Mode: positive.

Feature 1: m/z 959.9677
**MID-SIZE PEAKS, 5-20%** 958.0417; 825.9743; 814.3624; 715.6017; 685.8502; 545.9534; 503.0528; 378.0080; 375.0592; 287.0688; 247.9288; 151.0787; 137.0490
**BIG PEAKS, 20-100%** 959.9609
Not annotated. Eluted at 1.8 min.

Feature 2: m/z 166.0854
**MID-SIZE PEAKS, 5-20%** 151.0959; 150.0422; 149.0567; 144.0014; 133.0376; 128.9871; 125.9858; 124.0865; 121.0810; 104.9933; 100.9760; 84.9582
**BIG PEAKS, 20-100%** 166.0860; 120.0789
Likely formula C9H11NO2 ([M+H]+, ion C9H12NO2+). (p = 0.94). Eluted at 1.6 min.
Peak assignments: 120.0789 C8H10N+ (loss of CH2O2); 166.0860 precursor
Chance of each structure: Phenylalanine, NC(Cc1ccccc1)C(=O)O as [M+H]+, p=19%; Cinnamic acid, O=C(O)C=Cc1ccccc1 as [M+NH4]+, p=4%; other, p=77%

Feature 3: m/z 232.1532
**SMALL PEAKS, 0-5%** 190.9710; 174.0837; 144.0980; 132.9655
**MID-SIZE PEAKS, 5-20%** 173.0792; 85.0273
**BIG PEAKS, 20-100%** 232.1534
Composition C11H22NO4+; not identified further. Likely class: Fatty Acyls. (p = 1.00). Eluted at 2.3 min.
Peak assignments: 85.0273 C4H5O2+; 173.0792 C8H13O4+ (loss of C3H9N); 232.1534 precursor

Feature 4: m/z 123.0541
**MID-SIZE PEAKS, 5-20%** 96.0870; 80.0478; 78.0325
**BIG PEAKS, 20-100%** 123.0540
Likely formula C6H6N2O ([M+H]+, ion C6H7N2O+). (p = 0.92). Eluted at 1.9 min.
Peak assignments: 78.0325 C5H4N+ (loss of CH3NO); 80.0478 C5H6N+ (loss of HNCO); 123.0540 precursor
Chance of each structure for C6H6N2O [M+H]+: Nicotinamide, NC(=O)c1cccnc1, p=48%; Picolinamide, NC(=O)c1ccccn1, p=10%; 2H-pyrrolo[1,2-e][1,2,5]oxadiazine, C1=Cn2cccc2ON1, p=7%; other, p=35%

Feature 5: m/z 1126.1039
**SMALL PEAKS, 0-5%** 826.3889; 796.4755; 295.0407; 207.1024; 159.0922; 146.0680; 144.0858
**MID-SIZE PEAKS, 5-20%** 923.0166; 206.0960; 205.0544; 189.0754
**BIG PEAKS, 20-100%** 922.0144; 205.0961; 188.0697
Unassigned. Eluted at 2.2 min.

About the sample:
Species: Mus musculus
Mass spectrometer: maXis
Sample metadata: health: autism spectrum disorder model
Data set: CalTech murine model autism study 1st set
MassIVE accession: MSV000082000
